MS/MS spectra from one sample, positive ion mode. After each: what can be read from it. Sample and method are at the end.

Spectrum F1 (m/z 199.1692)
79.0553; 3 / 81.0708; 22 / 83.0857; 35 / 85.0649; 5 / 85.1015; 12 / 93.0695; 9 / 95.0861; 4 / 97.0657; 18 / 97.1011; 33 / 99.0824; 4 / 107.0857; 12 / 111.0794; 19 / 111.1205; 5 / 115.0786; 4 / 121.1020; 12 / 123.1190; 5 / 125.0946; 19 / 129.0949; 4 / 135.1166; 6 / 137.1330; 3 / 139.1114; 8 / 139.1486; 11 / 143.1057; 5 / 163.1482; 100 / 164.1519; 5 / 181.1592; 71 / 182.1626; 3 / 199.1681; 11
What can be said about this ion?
The ion is C12H23O2+. Class: Lactones. Elutes at 208 s.
Annotated peaks: 81.0708 = C6H9+ | 83.0857 = C6H11+ | 85.0649 = C5H9O+ | 85.1015 = C6H13+ | 93.0695 = C7H9+ | 97.0657 = C6H9O+ | 97.1011 = C7H13+ | 107.0857 = C8H11+ (C4H12O2 lost) | 121.1020 = C9H13+ (C3H10O2 lost) | 135.1166 = C10H15+ (C2H8O2 lost) | 139.1114 = C9H15O+ (C3H8O lost) | 139.1486 = C10H19+ (C2H4O2 lost) | 163.1482 = C12H19+ (2 H2O lost) | 181.1592 = C12H21O+ (H2O lost) | 199.1681 = C12H23O2+ (precursor)

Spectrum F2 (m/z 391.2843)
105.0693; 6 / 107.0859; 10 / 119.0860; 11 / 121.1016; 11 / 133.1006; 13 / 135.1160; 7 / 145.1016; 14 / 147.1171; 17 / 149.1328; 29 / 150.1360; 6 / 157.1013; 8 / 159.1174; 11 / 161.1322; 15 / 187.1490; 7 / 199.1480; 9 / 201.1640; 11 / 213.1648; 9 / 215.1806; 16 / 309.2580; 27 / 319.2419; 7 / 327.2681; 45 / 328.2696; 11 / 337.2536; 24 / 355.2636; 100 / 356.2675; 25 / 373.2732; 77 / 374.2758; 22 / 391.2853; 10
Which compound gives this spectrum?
Likely formula C24H38O4 ([M+H]+, ion C24H39O4+). Class: Steroids and steroid derivatives. Elutes at 208 s.
Chance of each structure for C24H38O4 [M+H]+: 12-Ketolithocholic acid, CC(CCC(=O)O)C1CCC2C3CCC4CC(O)CCC4(C)C3CC(=O)C12C (0.21) | 3beta-Hydroxy-11-oxo-5beta-cholan-24-oic Acid, CC(CCC(=O)O)C1CCC2C3CCC4CC(O)CCC4(C)C3C(=O)CC12C (0.06) | 3a,7k-chenodeoxy-cholic-acid, CC(CCC(=O)O)C1CCC2C3C(=O)CC4CC(O)CCC4(C)C3CCC12C (0.06) | 7beta-Hydroxy-12-oxo-5beta-cholan-24-oic Acid, CC(CCC(=O)O)C1CCC2C3C(O)CC4CCCCC4(C)C3CC(=O)C12C (0.03) | other (0.64)
Annotated peaks: 105.0693 = C8H9+ | 107.0859 = C8H11+ | 119.0860 = C9H11+ | 121.1016 = C9H13+ | 133.1006 = C10H13+ | 135.1160 = C10H15+ | 145.1016 = C11H13+ | 147.1171 = C11H15+ | 149.1328 = C11H17+ | 157.1013 = C12H13+ | 159.1174 = C12H15+ | 161.1322 = C12H17+ | 187.1490 = C14H19+ | 199.1480 = C15H19+ | 201.1640 = C15H21+ | 213.1648 = C16H21+ | 215.1806 = C16H23+ | 309.2580 = C23H33+ (CH6O4 lost) | 319.2419 = C24H31+ (H8O4 lost) | 327.2681 = C23H35O+ (CH2O2 + H2O lost) | 337.2536 = C24H33O+ (3 H2O lost) | 355.2636 = C24H35O2+ (2 H2O lost) | 373.2732 = C24H37O3+ (H2O lost) | 391.2853 = C24H39O4+ (precursor)

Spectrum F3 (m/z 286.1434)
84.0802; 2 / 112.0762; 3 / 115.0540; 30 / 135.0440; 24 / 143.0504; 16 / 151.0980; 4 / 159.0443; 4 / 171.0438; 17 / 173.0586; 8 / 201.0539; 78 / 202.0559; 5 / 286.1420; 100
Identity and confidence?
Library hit: Piperine; C17H19NO3; [M+H]+; O=C(C=CC=Cc1ccc2c(c1)OCO2)N1CCCCC1. A positional isomer or stereoisomer could give the same spectrum. (Alkaloids and derivatives). Elutes at 216 s.
Annotated peaks: 84.0802 = C5H10N+ tetrahydropyridinium (piperidine type) | 112.0762 = C6H10NO+ from *C(=O)N1CCCCC1 | 115.0540 = C9H7+ | 135.0440 = C8H7O2+ | 159.0443 = C10H7O2+ | 171.0438 = C11H7O2+ | 201.0539 = C12H9O3+ from *C(=O)C=CC=Cc1ccc2c(c1)OCO2 | 286.1420 = C17H20NO3+ (precursor)

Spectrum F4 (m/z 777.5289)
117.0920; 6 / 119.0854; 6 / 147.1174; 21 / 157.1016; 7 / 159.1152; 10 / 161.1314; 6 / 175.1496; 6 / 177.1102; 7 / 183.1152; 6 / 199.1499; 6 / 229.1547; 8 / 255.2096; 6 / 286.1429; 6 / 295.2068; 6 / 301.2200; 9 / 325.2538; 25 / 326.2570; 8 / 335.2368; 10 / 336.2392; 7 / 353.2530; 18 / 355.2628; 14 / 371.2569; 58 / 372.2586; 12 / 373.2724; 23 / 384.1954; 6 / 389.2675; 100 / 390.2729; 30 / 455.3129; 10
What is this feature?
The ion is C48H73O8+. Class: Steroids and steroid derivatives. Elutes at 216 s.
Annotated peaks: 117.0920 = C6H13O2+ | 119.0854 = C9H11+ | 147.1174 = C11H15+ | 157.1016 = C12H13+ | 295.2068 = C21H27O+ | 325.2538 = C23H33O+ | 335.2368 = C24H31O+ | 353.2530 = C17H37O7+ | 355.2628 = C24H35O2+ | 371.2569 = C24H35O3+ | 373.2724 = C24H37O3+ | 389.2675 = C24H37O4+

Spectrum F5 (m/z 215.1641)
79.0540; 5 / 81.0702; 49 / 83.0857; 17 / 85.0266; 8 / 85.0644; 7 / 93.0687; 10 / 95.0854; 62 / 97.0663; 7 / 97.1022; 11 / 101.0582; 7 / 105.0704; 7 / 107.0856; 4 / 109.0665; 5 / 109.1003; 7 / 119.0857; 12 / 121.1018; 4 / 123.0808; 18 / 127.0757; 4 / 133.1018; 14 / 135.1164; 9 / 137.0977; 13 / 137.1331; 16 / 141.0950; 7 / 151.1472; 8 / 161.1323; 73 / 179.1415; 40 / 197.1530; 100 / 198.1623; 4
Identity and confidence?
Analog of 3-hydroxylauric acid (CCCCCCCCCC(O)CC(=O)O); mass difference -2.0157, -H2. Formula C12H22O3, [M+H]+. Suggests two fewer hydrogens (one more ring or double bond). The link is tentative. Elutes at 219 s.
Annotated peaks: 79.0540 = C6H7+ | 81.0702 = C6H9+ | 83.0857 = C6H11+ | 85.0644 = C5H9O+ | 95.0854 = C7H11+ | 97.1022 = C7H13+ | 105.0704 = C8H9+ | 107.0856 = C8H11+ | 109.1003 = C8H13+ | 119.0857 = C9H11+ (C3H12O3 lost) | 121.1018 = C9H13+ (C3H10O3 lost) | 127.0757 = C7H11O2+ (C5H12O lost) | 133.1018 = C10H13+ (C2H10O3 lost) | 135.1164 = C10H15+ (C2H8O3 lost) | 137.1331 = C10H17+ (C2H6O3 lost) | 161.1323 = C12H17+ (3 H2O lost) | 197.1530 = C12H21O2+ (H2O lost)

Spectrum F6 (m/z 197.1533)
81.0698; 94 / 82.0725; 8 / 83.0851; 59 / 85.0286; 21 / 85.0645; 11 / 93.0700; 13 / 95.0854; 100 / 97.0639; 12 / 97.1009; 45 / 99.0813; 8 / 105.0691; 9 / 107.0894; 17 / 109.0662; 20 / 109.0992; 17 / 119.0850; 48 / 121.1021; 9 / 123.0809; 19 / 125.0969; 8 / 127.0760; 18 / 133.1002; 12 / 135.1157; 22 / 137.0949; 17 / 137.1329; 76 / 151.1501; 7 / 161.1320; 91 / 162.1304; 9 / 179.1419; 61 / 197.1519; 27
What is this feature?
The ion is C12H21O2+. Co-elutes with F5, which gives this ion as a fragment: possibly formed in the source. Elutes at 219 s.
Annotated peaks: 81.0698 = C6H9+ | 83.0851 = C6H11+ | 85.0286 = C4H5O2+ | 85.0645 = C5H9O+ | 93.0700 = C7H9+ | 95.0854 = C7H11+ | 97.0639 = C6H9O+ | 97.1009 = C7H13+ | 99.0813 = C6H11O+ (C6H10O lost) | 105.0691 = C8H9+ (C4H12O2 lost) | 119.0850 = C9H11+ (C3H10O2 lost) | 121.1021 = C9H13+ (C3H8O2 lost) | 123.0809 = C8H11O+ (C4H10O lost) | 125.0969 = C8H13O+ (C4H8O lost) | 127.0760 = C7H11O2+ (C5H10 lost) | 137.1329 = C10H17+ (C2H4O2 lost) | 161.1320 = C12H17+ (2 H2O lost) | 197.1519 = C12H21O2+ (precursor)

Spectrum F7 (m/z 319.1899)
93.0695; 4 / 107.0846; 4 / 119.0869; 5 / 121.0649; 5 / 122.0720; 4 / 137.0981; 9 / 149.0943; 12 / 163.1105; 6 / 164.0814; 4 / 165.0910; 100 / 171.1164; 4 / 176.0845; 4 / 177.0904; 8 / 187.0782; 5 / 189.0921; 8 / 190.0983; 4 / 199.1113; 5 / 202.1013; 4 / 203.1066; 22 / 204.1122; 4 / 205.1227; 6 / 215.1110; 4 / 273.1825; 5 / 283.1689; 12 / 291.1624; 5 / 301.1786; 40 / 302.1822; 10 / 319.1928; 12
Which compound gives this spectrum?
Likely formula C19H26O4 ([M+H]+, ion C19H27O4+). Elutes at 226 s.
Chance of each structure for C19H26O4 [M+H]+: Cc1c(C)c2c(c(C)c1O)C=CC(C)(CCCC(C)C(=O)O)O2 (in silico) (0.12) | other (0.88)
Annotated peaks: 121.0649 = C8H9O+ | 165.0910 = C10H13O2+ | 177.0904 = C11H13O2+ | 189.0921 = C12H13O2+ | 199.1113 = C14H15O+ | 203.1066 = C13H15O2+ | 205.1227 = C13H17O2+ | 283.1689 = C19H23O2+ (2 H2O lost) | 301.1786 = C19H25O3+ (H2O lost) | 319.1928 = C19H27O4+ (precursor)

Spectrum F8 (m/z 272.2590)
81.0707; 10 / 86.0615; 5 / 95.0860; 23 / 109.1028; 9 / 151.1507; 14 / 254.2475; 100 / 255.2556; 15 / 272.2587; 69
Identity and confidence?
The ion is C16H34NO2+. Elutes at 229 s.
Annotated peaks: 81.0707 = C6H9+ | 95.0860 = C7H11+ | 254.2475 = C16H32NO+ (H2O lost) | 272.2587 = C16H34NO2+ (precursor)

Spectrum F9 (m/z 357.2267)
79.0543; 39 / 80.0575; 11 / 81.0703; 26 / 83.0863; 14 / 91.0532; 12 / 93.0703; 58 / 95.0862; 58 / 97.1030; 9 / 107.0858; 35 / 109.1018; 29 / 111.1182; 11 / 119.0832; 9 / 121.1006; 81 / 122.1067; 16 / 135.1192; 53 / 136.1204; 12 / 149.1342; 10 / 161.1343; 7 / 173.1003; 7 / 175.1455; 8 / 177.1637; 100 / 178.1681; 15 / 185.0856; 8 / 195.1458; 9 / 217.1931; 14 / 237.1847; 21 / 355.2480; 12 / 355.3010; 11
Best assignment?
Likely formula C19H32O6 ([M+H]+, ion C19H33O6+). Elutes at 231 s.
Annotated peaks: 79.0543 = C6H7+ | 81.0703 = C6H9+ | 83.0863 = C6H11+ | 93.0703 = C7H9+ | 95.0862 = C7H11+ | 107.0858 = C8H11+ | 109.1018 = C8H13+ | 121.1006 = C9H13+ | 177.1637 = C13H21+ | 237.1847 = C15H25O2+

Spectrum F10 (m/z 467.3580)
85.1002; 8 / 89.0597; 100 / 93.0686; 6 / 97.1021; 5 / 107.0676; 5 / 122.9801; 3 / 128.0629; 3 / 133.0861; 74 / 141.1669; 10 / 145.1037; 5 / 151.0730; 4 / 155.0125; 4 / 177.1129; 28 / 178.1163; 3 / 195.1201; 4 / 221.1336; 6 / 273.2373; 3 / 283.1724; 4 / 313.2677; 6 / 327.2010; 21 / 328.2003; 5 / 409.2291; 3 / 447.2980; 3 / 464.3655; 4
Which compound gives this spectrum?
Likely formula C24H50O8 ([M+H]+, ion C24H51O8+). Class: Organooxygen compounds. Elutes at 235 s.
Chance of each structure for C24H50O8 [M+H]+: CCCCCCCCCCOCCOCCOCCOCCOCCOCCOCCO (0.47) | other (0.53)
Annotated peaks: 89.0597 = C4H9O2+ | 97.1021 = C7H13+ | 133.0861 = C6H13O3+ | 177.1129 = C8H17O4+ | 327.2010 = C14H31O8+

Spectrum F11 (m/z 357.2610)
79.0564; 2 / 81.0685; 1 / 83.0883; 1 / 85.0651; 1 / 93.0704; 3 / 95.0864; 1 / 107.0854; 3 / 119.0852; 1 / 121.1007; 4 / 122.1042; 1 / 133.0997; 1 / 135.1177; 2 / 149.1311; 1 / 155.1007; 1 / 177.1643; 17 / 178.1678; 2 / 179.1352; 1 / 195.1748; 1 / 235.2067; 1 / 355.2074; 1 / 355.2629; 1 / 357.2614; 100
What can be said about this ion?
Likely formula C18H38O5 ([M+Na]+, ion C18H38NaO5+). Class: Organooxygen compounds. This ion alone may not settle the call. Elutes at 242 s.
Annotated peaks: 93.0704 = C7H9+ | 95.0864 = C7H11+ | 107.0854 = C8H11+ | 121.1007 = C9H13+ | 135.1177 = C10H15+ | 177.1643 = C13H21+ | 195.1748 = C13H23O+ | 357.2614 = C18H38NaO5+ (precursor)

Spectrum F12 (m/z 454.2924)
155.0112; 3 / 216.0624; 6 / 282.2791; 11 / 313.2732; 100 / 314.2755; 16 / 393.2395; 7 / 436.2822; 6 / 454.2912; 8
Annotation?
Fragments are those of a lysophosphatidylethanolamine. Mass fits LPE 16:0, C21H44NO7P, as [M+H]+. The spectrum gives chain length, not branching or attachment site. Elutes at 252 s.
Annotated peaks: 216.0624 = C5H15NO6P+ | 282.2791 = C18H36NO+ | 313.2732 = C19H37O3+ | 393.2395 = C19H38O6P+ (C2H7NO lost) | 436.2822 = C21H43NO6P+ (H2O lost) | 454.2912 = C21H45NO7P+ (precursor)

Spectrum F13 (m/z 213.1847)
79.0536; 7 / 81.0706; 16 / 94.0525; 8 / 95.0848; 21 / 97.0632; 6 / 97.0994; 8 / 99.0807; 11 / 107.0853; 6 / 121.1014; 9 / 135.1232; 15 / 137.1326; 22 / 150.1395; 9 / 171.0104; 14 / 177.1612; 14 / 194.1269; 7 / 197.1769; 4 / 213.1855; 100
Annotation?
The ion is C13H25O2+. Elutes at 252 s.
Annotated peaks: 79.0536 = C6H7+ | 81.0706 = C6H9+ | 95.0848 = C7H11+ | 99.0807 = C6H11O+ | 107.0853 = C8H11+ | 137.1326 = C10H17+ (C3H8O2 lost) | 213.1855 = C13H25O2+ (precursor)

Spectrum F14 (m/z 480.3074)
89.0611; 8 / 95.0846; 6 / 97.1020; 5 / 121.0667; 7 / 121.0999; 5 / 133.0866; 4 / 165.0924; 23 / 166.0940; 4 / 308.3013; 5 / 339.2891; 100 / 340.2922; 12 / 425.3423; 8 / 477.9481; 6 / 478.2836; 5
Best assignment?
Level 3: LPE 18:1 | C23H46NO7P | [M+H]+. The chain is known only by its carbons and double bonds. Elutes at 252 s.
Annotated peaks: 95.0846 = C7H11+ | 97.1020 = C7H13+ | 133.0866 = C6H13O3+ | 339.2891 = C21H39O3+

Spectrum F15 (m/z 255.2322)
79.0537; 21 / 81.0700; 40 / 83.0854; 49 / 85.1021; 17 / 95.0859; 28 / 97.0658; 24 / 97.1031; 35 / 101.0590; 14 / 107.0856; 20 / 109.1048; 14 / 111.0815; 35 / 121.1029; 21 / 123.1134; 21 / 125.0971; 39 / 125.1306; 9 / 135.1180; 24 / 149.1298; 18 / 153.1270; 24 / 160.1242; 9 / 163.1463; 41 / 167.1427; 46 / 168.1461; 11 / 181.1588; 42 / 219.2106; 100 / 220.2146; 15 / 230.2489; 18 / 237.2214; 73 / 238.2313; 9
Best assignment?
The ion is C16H31O2+. Elutes at 255 s.
Annotated peaks: 79.0537 = C6H7+ | 81.0700 = C6H9+ | 83.0854 = C6H11+ | 85.1021 = C6H13+ | 95.0859 = C7H11+ | 97.0658 = C6H9O+ | 101.0590 = C5H9O2+ | 107.0856 = C8H11+ | 111.0815 = C7H11O+ | 125.0971 = C8H13O+ | 153.1270 = C10H17O+ | 167.1427 = C11H19O+ (C5H12O lost) | 181.1588 = C12H21O+ (C4H10O lost) | 219.2106 = C16H27+ (2 H2O lost) | 237.2214 = C16H29O+ (H2O lost)

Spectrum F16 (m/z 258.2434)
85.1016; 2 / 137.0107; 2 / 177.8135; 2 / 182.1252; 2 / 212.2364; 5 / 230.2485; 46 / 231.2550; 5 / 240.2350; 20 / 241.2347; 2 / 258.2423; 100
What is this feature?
No annotation. Elutes at 258 s.

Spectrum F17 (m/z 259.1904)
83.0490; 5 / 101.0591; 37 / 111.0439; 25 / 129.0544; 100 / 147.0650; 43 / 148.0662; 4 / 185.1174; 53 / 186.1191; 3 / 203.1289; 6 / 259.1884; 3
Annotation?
Neutral formula C14H26O4 ([M+H]+); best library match dibutyladipate, SMILES CCCCOC(=O)CCCCC(=O)OCCCC. Compound class: Lipids and lipid-like molecules / Fatty Acyls. Elutes at 272 s.
Annotated peaks: 83.0490 = C5H7O+ | 101.0591 = C5H9O2+ from *C(=O)OCCCC | 111.0439 = C6H7O2+ | 129.0544 = C6H9O3+ | 147.0650 = C6H11O4+ | 185.1174 = C10H17O3+ from *C(=O)CCCCC(=O)OCCCC | 203.1289 = C10H19O4+ from *OC(=O)CCCCC(=O)OCCCC | 259.1884 = C14H27O4+ (precursor)

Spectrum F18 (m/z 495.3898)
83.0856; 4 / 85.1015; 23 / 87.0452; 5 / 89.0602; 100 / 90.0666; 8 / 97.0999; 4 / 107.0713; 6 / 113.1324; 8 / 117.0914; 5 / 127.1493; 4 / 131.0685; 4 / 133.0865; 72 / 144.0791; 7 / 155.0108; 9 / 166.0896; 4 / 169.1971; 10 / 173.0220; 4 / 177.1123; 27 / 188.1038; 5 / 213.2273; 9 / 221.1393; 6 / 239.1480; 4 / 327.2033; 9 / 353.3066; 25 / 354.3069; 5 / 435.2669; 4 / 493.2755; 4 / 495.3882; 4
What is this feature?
Likely formula C26H54O8 ([M+H]+, ion C26H55O8+). Class: Organooxygen compounds. Elutes at 278 s.
Chance of each structure for C26H54O8 [M+H]+: Dodecylheptaglycol, CCCCCCCCCCCCOCCOCCOCCOCCOCCOCCOCCO (0.30) | other (0.70)
Annotated peaks: 85.1015 = C6H13+ | 89.0602 = C4H9O2+ | 107.0713 = C4H11O3+ | 113.1324 = C8H17+ | 117.0914 = C6H13O2+ | 133.0865 = C6H13O3+ | 177.1123 = C8H17O4+ | 221.1393 = C10H21O5+ | 239.1480 = C10H23O6+ | 495.3882 = C26H55O8+ (precursor)

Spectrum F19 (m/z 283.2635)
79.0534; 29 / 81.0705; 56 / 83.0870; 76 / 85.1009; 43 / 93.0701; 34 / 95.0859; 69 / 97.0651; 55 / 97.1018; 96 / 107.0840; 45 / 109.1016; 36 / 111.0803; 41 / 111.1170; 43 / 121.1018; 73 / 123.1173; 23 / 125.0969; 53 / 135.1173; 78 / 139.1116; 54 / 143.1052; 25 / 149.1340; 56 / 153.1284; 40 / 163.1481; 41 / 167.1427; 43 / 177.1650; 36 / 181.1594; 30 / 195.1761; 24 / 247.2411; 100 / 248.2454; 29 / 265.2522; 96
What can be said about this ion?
The ion is C18H35O2+. Elutes at 295 s.
Annotated peaks: 79.0534 = C6H7+ | 81.0705 = C6H9+ | 85.1009 = C6H13+ | 93.0701 = C7H9+ | 95.0859 = C7H11+ | 97.0651 = C6H9O+ | 97.1018 = C7H13+ | 109.1016 = C8H13+ | 111.0803 = C7H11O+ | 111.1170 = C8H15+ | 121.1018 = C9H13+ | 123.1173 = C9H15+ | 125.0969 = C8H13O+ | 135.1173 = C10H15+ | 139.1116 = C9H15O+ | 153.1284 = C10H17O+ | 167.1427 = C11H19O+ | 181.1594 = C12H21O+ | 247.2411 = C18H31+ (2 H2O lost) | 265.2522 = C18H33O+ (H2O lost)

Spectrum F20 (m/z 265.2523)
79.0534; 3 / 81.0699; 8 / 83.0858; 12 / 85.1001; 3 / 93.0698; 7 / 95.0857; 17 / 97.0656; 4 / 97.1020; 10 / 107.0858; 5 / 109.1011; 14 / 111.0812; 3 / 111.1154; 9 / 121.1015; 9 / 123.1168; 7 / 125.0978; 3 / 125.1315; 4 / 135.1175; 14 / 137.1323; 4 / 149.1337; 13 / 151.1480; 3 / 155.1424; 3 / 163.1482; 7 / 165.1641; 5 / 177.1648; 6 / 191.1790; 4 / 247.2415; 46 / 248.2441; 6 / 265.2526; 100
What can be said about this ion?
The ion is C18H33O+. Class: Fatty Acyls. Elutes at 298 s.
Annotated peaks: 79.0534 = C6H7+ | 81.0699 = C6H9+ | 83.0858 = C6H11+ | 93.0698 = C7H9+ | 95.0857 = C7H11+ | 97.0656 = C6H9O+ | 97.1020 = C7H13+ | 107.0858 = C8H11+ | 109.1011 = C8H13+ | 111.0812 = C7H11O+ | 121.1015 = C9H13+ | 123.1168 = C9H15+ | 135.1175 = C10H15+ | 137.1323 = C10H17+ | 151.1480 = C11H19+ | 155.1424 = C10H19O+ | 163.1482 = C12H19+ | 165.1641 = C12H21+ | 177.1648 = C13H21+ (C5H12O lost) | 191.1790 = C14H23+ (C4H10O lost) | 247.2415 = C18H31+ (H2O lost) | 265.2526 = C18H33O+ (precursor)

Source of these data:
Species: Homo sapiens
MS platform: maXis
Preparation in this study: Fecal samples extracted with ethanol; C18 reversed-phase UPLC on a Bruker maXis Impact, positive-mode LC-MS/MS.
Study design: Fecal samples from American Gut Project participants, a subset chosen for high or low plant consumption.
Sample: method: C18 RP-UPLC, Bruker maXis Impact, positive mode; material: feces; extract: ethanol
Project: AGP high/low plant consumption subset
Tags: fecal, human
